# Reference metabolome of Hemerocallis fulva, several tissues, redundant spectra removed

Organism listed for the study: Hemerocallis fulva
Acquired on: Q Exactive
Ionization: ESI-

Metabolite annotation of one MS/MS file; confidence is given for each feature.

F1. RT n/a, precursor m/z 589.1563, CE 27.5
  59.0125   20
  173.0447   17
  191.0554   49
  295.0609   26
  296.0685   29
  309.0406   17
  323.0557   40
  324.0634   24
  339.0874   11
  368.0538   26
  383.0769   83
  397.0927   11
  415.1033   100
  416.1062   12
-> C28H29O14-; most likely C28H30O14 as [M-H]-. No structure assigned. Confidence 0.98.
Peak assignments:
  173.0447 C7H9O5-
  191.0554 C7H11O6-
  295.0609 C17H11O5-
  296.0685 C17H12O5-•
  309.0406 C17H9O6-
  323.0557 C18H11O6-
  324.0634 C18H12O6-•
  339.0874 C19H15O6-
  368.0538 C19H12O8-•
  383.0769 C20H15O8-
  397.0927 C21H17O8-
  415.1033 C21H19O9-

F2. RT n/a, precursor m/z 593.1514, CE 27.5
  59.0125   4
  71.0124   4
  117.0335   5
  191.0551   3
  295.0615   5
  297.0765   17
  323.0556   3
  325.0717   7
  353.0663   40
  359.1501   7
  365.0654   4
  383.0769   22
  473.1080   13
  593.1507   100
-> [M-H]- of C27H30O15. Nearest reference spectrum Vicenin 2, O=c1cc(-c2ccc(O)cc2)oc2c(C3OC(CO)C(O)C(O)C3O)c(O)c(C3OC(CO)C(O)C(O)C3O)c(O)c12; the fit is partial, so an isomer is as likely. Compound class: Phenylpropanoids and polyketides > Flavonoids.
Peak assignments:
  295.0615 C17H11O5-
  297.0765 C17H13O5-
  323.0556 C18H11O6-
  325.0717 C18H13O6-
  353.0663 C19H13O7-
  383.0769 C20H15O8-
  473.1080 C23H21O11-
  593.1507 C27H29O15- (precursor)

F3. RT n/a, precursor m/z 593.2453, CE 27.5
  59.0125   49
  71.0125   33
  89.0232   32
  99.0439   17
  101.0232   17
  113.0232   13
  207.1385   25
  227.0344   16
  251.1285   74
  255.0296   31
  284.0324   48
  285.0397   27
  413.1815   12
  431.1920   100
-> C26H41O15-; most likely C26H42O15 as [M-H]-. No structure assigned. Confidence 0.96.
Peak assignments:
  207.1385 C13H19O2-
  227.0344 C13H7O4-
  251.1285 C14H19O4-
  284.0324 C15H8O6-•
  285.0397 C15H9O6-
  413.1815 C20H29O9-
  431.1920 C20H31O10-

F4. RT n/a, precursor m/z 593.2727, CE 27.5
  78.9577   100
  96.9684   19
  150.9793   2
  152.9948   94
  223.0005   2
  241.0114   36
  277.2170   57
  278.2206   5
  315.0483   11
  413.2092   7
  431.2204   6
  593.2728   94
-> Level 3: LPI 18:3 | C27H47O12P | [M-H]-. The chain is known only by its carbons and double bonds.
Peak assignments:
  241.0114 C6H10O8P-
  277.2170 C18H29O2-
  315.0483 C9H16O10P-
  413.2092 C21H34O6P-
  431.2204 C21H36O7P-
  593.2728 C27H46O12P- (precursor)

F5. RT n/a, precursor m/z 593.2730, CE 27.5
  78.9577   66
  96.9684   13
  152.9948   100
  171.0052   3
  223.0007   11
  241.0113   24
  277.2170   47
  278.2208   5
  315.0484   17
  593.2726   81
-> Fragments are those of a lysophosphatidylinositol. Mass fits LPI 18:3, C27H47O12P, as [M-H]-. The chain is known only by its carbons and double bonds.
Peak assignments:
  223.0007 C6H8O7P-
  241.0113 C6H10O8P-
  277.2170 C18H29O2-
  315.0484 C9H16O10P-
  593.2726 C27H46O12P- (precursor)

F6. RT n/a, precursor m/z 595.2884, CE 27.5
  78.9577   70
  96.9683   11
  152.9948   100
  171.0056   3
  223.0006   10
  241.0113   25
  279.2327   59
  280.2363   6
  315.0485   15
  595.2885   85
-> Level 3: LPI 18:2 | C27H49O12P | [M-H]-.
Peak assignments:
  223.0006 C6H8O7P-
  241.0113 C6H10O8P-
  279.2327 C18H31O2-
  315.0485 C9H16O10P-
  595.2885 C27H48O12P- (precursor)

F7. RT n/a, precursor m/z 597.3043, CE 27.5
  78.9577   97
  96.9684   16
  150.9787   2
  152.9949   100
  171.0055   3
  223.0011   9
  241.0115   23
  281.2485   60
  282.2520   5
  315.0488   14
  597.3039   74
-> lysophosphatidylinositol; LPI 18:1; C27H51O12P; [M-H]-.
Peak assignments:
  223.0011 C6H8O7P-
  241.0115 C6H10O8P-
  281.2485 C18H33O2-
  315.0488 C9H16O10P-
  597.3039 C27H50O12P- (precursor)

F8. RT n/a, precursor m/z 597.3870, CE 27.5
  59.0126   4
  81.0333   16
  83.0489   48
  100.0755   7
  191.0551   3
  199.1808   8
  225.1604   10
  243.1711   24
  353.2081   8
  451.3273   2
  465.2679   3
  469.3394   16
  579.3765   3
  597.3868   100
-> C30H53N4O8-; most likely C30H54N4O8 as [M-H]-. No structure assigned. Class: Fatty Acyls. Confidence 0.99.
Structure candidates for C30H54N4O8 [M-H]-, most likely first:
  O=C(O)CCCCC(=O)NCCCCCCNC(=O)CCCCC(=O)NCCCCCCNC(=O)CCCCC(=O)O (in silico), p=0.16
  O=C(O)CCCCCNC(=O)CCCCCNC(=O)CCCCCNC(=O)CCCCCNC(=O)CCCCC(=O)O, p=0.07
  not listed, p=0.77
Peak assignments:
  81.0333 C3H3N3-•
  199.1808 C11H23N2O-
  225.1604 C12H21N2O2-
  243.1711 C12H23N2O3-
  353.2081 C18H29N2O5-
  451.3273 C23H47O8-
  469.3394 C24H45N4O5-
  579.3765 C30H51N4O7- loss of H2O
  597.3868 C30H53N4O8- (precursor)

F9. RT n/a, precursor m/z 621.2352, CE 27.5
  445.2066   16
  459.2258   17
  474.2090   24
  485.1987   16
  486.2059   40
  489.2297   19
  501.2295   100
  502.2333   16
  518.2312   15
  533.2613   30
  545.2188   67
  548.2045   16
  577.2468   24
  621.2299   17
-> C35H33N4O7-; most likely C35H34N4O7 as [M-H]-. No structure assigned. Class: Tetrapyrroles and derivatives. Confidence 0.97.
Peak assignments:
  474.2090 C32H28NO3-
  545.2188 C33H29N4O4- loss of C2H4O3
  577.2468 C34H33N4O5- loss of CO2
  621.2299 C35H33N4O7- (precursor)

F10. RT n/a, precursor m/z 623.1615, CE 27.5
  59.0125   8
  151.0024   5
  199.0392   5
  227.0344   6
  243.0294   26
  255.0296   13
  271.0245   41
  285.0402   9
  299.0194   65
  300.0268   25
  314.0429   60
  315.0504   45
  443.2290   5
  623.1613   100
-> C28H32O16, seen as [M-H]-. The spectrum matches isorhamnetin-3-O-rutinoside, COc1cc(-c2oc3cc(O)cc(O)c3c(=O)c2OC2OC(COC3OC(C)C(O)C(O)C3O)C(O)C(O)C2O)ccc1O (MSI level 2). The isomer COc1cc(-c2oc3cc(O)cc(O)c3c(=O)c2OCC2OC(OC3OC(C)C(O)C(O)C3O)C(O)C(O)C2O)ccc1O fits about as well. Belongs to Flavonoids.
Peak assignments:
  227.0344 C13H7O4-
  243.0294 C13H7O5-
  285.0402 C15H9O6-
  314.0429 C16H10O7-•
  315.0504 C16H11O7-
  623.1613 C28H31O16- (precursor)

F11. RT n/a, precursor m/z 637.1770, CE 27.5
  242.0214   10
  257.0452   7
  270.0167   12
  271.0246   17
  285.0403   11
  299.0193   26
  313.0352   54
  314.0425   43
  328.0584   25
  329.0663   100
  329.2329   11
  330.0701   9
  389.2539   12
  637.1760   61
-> C29H33O16-; most likely C29H34O16 as [M-H]-. No structure assigned. Class: Flavonoids. Confidence 0.96.
Peak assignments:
  257.0452 C14H9O5-
  285.0403 C15H9O6-
  313.0352 C16H9O7-
  314.0425 C16H10O7-•
  328.0584 C17H12O7-•
  329.0663 C17H13O7-
  637.1760 C29H33O16- (precursor)

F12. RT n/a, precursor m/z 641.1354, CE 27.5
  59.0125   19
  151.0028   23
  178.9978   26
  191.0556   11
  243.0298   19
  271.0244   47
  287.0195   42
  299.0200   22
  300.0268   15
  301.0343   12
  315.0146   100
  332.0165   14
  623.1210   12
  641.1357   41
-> C27H29O18-; most likely C27H30O18 as [M-H]-. No structure assigned. Class: Flavonoids. Confidence 0.98.
Peak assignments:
  191.0556 C7H11O6-
  243.0298 C13H7O5-
  641.1357 C27H29O18- (precursor)

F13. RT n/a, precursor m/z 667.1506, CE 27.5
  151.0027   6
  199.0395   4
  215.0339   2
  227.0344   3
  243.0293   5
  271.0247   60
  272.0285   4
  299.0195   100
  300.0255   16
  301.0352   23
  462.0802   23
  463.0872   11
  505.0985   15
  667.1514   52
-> C29H31O18-; most likely C29H32O18 as [M-H]-. No structure assigned. Class: Flavonoids. Confidence 0.99.
Structure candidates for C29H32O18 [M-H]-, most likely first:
  CC(=O)OCC1OC(Oc2c(-c3ccc(O)c(O)c3)oc3cc(OC4OC(CO)C(O)C(O)C4O)cc(O)c3c2=O)C(O)C(O)C1O (in silico), p=0.12
  CC(=O)OC1C(Oc2c(-c3ccc(O)c(O)c3)oc3cc(OC4OC(CO)C(O)C(O)C4O)cc(O)c3c2=O)OC(CO)C(O)C1O (in silico), p=0.06
  not listed, p=0.82
Peak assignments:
  243.0293 C13H7O5-
  301.0352 C15H9O7-
  462.0802 C21H18O12-•
  505.0985 C23H21O13-
  667.1514 C29H31O18- (precursor)

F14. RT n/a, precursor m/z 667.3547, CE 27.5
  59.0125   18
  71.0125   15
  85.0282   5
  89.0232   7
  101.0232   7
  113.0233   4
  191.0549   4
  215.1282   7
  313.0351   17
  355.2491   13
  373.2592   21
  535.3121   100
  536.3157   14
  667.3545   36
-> C31H55O15-; most likely C31H56O15 as [M-H]-. No structure assigned. Confidence 0.92.
Peak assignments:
  215.1282 C11H19O4-
  313.0351 C16H9O7-
  355.2491 C20H35O5-
  373.2592 C20H37O6-
  535.3121 C26H47O11-
  667.3545 C31H55O15- (precursor)

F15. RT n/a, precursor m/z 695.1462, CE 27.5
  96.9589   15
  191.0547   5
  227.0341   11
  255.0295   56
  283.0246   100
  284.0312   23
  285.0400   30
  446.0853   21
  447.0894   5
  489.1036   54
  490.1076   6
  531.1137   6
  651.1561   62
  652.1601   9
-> C30H31O19-; most likely C30H32O19 as [M-H]-. No structure assigned. Class: Flavonoids. Confidence 0.98.
Structure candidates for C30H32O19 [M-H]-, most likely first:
  Kaempferol 3-(6''-malonylglucoside)-7-glucoside, O=C(O)CC(=O)OCC1OC(Oc2c(-c3ccc(O)cc3)oc3cc(OC4OC(CO)C(O)C(O)C4O)cc(O)c3c2=O)C(O)C(O)C1O, p=0.30
  O=C(O)CC(=O)OCC1OC(Oc2cc(O)c3c(=O)c(OC4OC(CO)C(O)C(O)C4O)c(-c4ccc(O)cc4)oc3c2)C(O)C(O)C1O (in silico), p=0.04
  not listed, p=0.66
Peak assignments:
  285.0400 C15H9O6-
  446.0853 C21H18O11-•
  489.1036 C23H21O12-
  531.1137 C25H23O13-
  651.1561 C29H31O17- loss of CO2

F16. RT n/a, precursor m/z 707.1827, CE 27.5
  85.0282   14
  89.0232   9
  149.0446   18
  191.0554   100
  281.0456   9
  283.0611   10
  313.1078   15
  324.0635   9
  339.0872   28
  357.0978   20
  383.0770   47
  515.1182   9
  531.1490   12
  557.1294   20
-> C32H35O18-; most likely C32H36O18 as [M-H]-. No structure assigned. Confidence 0.99.
Peak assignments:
  191.0554 C7H11O6-
  281.0456 C16H9O5-
  283.0611 C16H11O5-
  313.1078 C18H17O5-
  339.0872 C19H15O6-
  357.0978 C19H17O7-
  383.0770 C20H15O8-
  557.1294 C27H25O13-

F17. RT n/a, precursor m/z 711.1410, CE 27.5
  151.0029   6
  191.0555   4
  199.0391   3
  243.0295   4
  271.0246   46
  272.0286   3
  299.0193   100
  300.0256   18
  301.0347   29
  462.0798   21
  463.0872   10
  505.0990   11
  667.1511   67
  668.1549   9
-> [M-H]- of C30H32O20: quercetin 3-O-(6''-malonyl-glucoside) 7-O-glucoside, O=C(O)CC(=O)OCC1OC(Oc2c(-c3ccc(O)c(O)c3)oc3cc(OC4OC(CO)C(O)C(O)C4O)cc(O)c3c2=O)C(O)C(O)C1O, or an isomer much like it. Class: Flavonoids. Confidence 0.98.
Structure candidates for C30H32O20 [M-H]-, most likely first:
  quercetin 3-O-(6''-malonyl-glucoside) 7-O-glucoside, O=C(O)CC(=O)OCC1OC(Oc2c(-c3ccc(O)c(O)c3)oc3cc(OC4OC(CO)C(O)C(O)C4O)cc(O)c3c2=O)C(O)C(O)C1O, p=0.16
  O=C(O)CC(=O)OCC1OC(Oc2c(-c3ccc(OC4OC(CO)C(O)C(O)C4O)c(O)c3)oc3cc(O)cc(O)c3c2=O)C(O)C(O)C1O, p=0.08
  not listed, p=0.76
Peak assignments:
  243.0295 C13H7O5-
  301.0347 C15H9O7-
  462.0798 C21H18O12-•
  463.0872 C21H19O12-
  505.0990 C23H21O13-
  667.1511 C29H31O18- loss of CO2

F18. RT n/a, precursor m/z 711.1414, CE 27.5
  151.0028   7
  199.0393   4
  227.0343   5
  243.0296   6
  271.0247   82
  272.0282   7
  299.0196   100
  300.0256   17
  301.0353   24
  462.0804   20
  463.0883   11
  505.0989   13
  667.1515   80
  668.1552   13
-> [M-H]- of C30H32O20: quercetin 3-O-(6''-malonyl-glucoside) 7-O-glucoside, O=C(O)CC(=O)OCC1OC(Oc2c(-c3ccc(O)c(O)c3)oc3cc(OC4OC(CO)C(O)C(O)C4O)cc(O)c3c2=O)C(O)C(O)C1O, or an isomer much like it. Class: Flavonoids. Confidence 0.98.
Structure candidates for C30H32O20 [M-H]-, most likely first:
  quercetin 3-O-(6''-malonyl-glucoside) 7-O-glucoside, O=C(O)CC(=O)OCC1OC(Oc2c(-c3ccc(O)c(O)c3)oc3cc(OC4OC(CO)C(O)C(O)C4O)cc(O)c3c2=O)C(O)C(O)C1O, p=0.16
  O=C(O)CC(=O)OCC1OC(Oc2c(-c3ccc(OC4OC(CO)C(O)C(O)C4O)c(O)c3)oc3cc(O)cc(O)c3c2=O)C(O)C(O)C1O, p=0.08
  not listed, p=0.76
Peak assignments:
  227.0343 C13H7O4-
  243.0296 C13H7O5-
  301.0353 C15H9O7-
  462.0804 C21H18O12-•
  463.0883 C21H19O12-
  505.0989 C23H21O13-
  667.1515 C29H31O18- loss of CO2

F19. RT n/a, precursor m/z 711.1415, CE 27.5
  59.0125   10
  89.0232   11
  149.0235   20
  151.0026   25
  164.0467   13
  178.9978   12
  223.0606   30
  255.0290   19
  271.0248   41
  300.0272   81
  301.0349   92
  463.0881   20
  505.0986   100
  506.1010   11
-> C30H31O20-; most likely C30H32O20 as [M-H]-. No structure assigned. Class: Flavonoids. Confidence 0.96.
Structure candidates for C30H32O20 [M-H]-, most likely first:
  O=C(O)CC(=O)OCC1OC(Oc2c(-c3ccc(OC4OC(CO)C(O)C(O)C4O)c(O)c3)oc3cc(O)cc(O)c3c2=O)C(O)C(O)C1O, p=0.12
  O=C(O)CC(=O)OCC1OC(Oc2cc(-c3oc4cc(O)cc(O)c4c(=O)c3OC3OC(CO)C(O)C(O)C3O)ccc2O)C(O)C(O)C1O (in silico), p=0.06
  not listed, p=0.82
Peak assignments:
  149.0235 C8H5O3-
  223.0606 C11H11O5-
  300.0272 C15H8O7-•
  301.0349 C15H9O7-
  463.0881 C21H19O12-
  505.0986 C23H21O13-

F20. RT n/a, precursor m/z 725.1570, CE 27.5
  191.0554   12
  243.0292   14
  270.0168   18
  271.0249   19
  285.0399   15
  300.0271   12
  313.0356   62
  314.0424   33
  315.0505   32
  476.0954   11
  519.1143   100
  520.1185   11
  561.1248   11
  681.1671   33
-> C31H33O20-; most likely C31H34O20 as [M-H]-. No structure assigned. Class: Flavonoids. Confidence 0.97.
Peak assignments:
  191.0554 C7H11O6-
  243.0292 C13H7O5-
  285.0399 C15H9O6-
  300.0271 C15H8O7-•
  313.0356 C16H9O7-
  315.0505 C16H11O7-
  476.0954 C22H20O12-•
  519.1143 C24H23O13-
  561.1248 C26H25O14-
  681.1671 C30H33O18- loss of CO2

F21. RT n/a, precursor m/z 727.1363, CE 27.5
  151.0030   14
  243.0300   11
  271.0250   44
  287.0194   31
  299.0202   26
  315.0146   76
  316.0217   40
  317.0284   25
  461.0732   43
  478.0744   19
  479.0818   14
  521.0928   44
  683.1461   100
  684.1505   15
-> C30H31O21-; most likely C30H32O21 as [M-H]-. No structure assigned. Class: Flavonoids. Confidence 0.99.
Peak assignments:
  243.0300 C13H7O5-
  461.0732 C21H17O12-
  478.0744 C21H18O13-•
  521.0928 C23H21O14-
  683.1461 C29H31O19- loss of CO2

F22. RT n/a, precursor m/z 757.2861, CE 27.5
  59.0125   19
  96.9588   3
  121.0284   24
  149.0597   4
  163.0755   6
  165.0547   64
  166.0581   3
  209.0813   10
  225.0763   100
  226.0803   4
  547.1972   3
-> No annotation.

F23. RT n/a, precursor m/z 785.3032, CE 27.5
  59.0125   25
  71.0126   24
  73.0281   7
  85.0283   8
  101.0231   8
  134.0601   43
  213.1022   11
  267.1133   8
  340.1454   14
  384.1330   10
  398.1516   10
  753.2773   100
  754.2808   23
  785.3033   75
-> C41H45N4O12-; most likely C41H46N4O12 as [M-H]-. No structure assigned. Confidence 0.92.
Structure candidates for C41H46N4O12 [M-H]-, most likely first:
  C=CC1=C(C)C(=Cc2[nH]c(C3c4[nH]c(Cc5[nH]c(C=O)c(C)c5C=C)c(C)c4C(=O)C3C(=O)OC)c(CCC(=O)OC3OC(CO)C(O)C(O)C3O)c2C)NC1=O (in silico), p=0.10
  not listed, p=0.90
Peak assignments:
  134.0601 C6H6N4-•
  267.1133 C16H15N2O2-
  340.1454 C22H18N3O-
  384.1330 C20H20N2O6-•
  398.1516 C24H20N3O3-
  753.2773 C40H41N4O11- loss of CH4O
  785.3033 C41H45N4O12- (precursor)

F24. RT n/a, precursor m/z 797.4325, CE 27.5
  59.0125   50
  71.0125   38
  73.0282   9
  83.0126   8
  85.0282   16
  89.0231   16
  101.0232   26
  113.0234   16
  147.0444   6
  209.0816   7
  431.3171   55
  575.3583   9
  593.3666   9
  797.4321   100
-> No confident match or formula.

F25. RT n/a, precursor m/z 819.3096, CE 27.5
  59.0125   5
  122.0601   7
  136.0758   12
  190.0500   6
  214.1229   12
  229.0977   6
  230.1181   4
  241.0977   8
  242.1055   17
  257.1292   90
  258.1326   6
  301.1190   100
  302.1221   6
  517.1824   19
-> C41H47N4O14-; most likely C41H48N4O14 as [M-H]-. No structure assigned. Class: Tetrapyrroles and derivatives. Confidence 0.93.
Structure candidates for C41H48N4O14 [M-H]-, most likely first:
  COC(=O)C1C(=O)c2c([nH]c(Cc3[nH]c(C=O)c(C)c3CCOC3OC(CO)C(O)C(O)C3O)c2C)C1c1[nH]c(C=C2NC(=O)C(C3CO3)=C2C)c(C)c1CCC(=O)O (in silico), p=0.11
  not listed, p=0.89
Peak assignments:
  136.0758 C6H8N4-•
  229.0977 C13H13N2O2-
  230.1181 C14H16NO2-
  241.0977 C14H13N2O2-
  242.1055 C14H14N2O2-•
  257.1292 C15H17N2O2-
  301.1190 C16H17N2O4-
  517.1824 C25H29N2O10-

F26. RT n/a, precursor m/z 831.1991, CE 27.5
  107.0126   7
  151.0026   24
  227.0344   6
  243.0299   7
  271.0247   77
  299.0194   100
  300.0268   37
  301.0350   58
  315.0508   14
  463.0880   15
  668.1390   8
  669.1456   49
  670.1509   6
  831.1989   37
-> C38H39O21-; most likely C38H40O21 as [M-H]-. No structure assigned. Class: Flavonoids. Confidence 0.99.
Structure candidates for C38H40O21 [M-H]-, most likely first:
  COc1cc(C=CC(=O)OCC2OC(Oc3cc(O)c4c(=O)c(OC5OC(CO)C(O)C(O)C5O)c(-c5ccc(O)c(O)c5)oc4c3)C(O)C(O)C2O)cc(OC)c1O (in silico), p=0.18
  not listed, p=0.82
Peak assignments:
  227.0344 C13H7O4-
  243.0299 C13H7O5-
  301.0350 C15H9O7-
  315.0508 C16H11O7-
  463.0880 C21H19O12-
  669.1456 C32H29O16-
  831.1989 C38H39O21- (precursor)

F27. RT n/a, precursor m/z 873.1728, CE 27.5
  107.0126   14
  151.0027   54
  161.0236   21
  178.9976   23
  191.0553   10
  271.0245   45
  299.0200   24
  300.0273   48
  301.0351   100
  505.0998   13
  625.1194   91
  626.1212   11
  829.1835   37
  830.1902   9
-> C39H37O23-; most likely C39H38O23 as [M-H]-. No structure assigned. Class: Flavonoids. Confidence 0.99.
Peak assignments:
  161.0236 C9H5O3-
  300.0273 C15H8O7-•
  301.0351 C15H9O7-
  505.0998 C23H21O13-
  625.1194 C30H25O15-
  829.1835 C38H37O21- loss of CO2

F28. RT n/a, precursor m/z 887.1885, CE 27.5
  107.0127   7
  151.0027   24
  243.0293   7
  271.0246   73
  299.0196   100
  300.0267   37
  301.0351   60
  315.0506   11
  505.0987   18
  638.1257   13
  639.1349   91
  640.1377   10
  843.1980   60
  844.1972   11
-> C40H39O23-; most likely C40H40O23 as [M-H]-. No structure assigned. Class: Flavonoids. Confidence 0.98.
Peak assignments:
  243.0293 C13H7O5-
  301.0351 C15H9O7-
  315.0506 C16H11O7-
  505.0987 C23H21O13-
  639.1349 C31H27O15-
  843.1980 C39H39O21- loss of CO2

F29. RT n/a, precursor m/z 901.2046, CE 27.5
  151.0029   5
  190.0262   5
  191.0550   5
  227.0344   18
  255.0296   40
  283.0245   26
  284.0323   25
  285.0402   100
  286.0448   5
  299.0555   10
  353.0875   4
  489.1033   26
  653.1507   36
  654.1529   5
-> C41H41O23-; most likely C41H42O23 as [M-H]-. No structure assigned. Class: Flavonoids. Confidence 0.97.
Peak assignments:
  227.0344 C13H7O4-
  284.0323 C15H8O6-•
  285.0402 C15H9O6-
  299.0555 C16H11O6-
  353.0875 C16H17O9-
  489.1033 C23H21O12-
  653.1507 C32H29O15-

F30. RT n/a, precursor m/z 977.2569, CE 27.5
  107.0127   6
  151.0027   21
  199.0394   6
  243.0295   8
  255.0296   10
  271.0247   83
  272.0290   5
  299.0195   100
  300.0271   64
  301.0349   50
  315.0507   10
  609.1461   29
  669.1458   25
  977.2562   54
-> C44H49O25-; most likely C44H50O25 as [M-H]-. No structure assigned. Class: Flavonoids. Confidence 0.97.
Peak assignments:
  199.0394 C12H7O3-
  243.0295 C13H7O5-
  300.0271 C15H8O7-•
  301.0349 C15H9O7-
  315.0507 C16H11O7-
  609.1461 C27H29O16-
  669.1458 C32H29O16-
  977.2562 C44H49O25- (precursor)
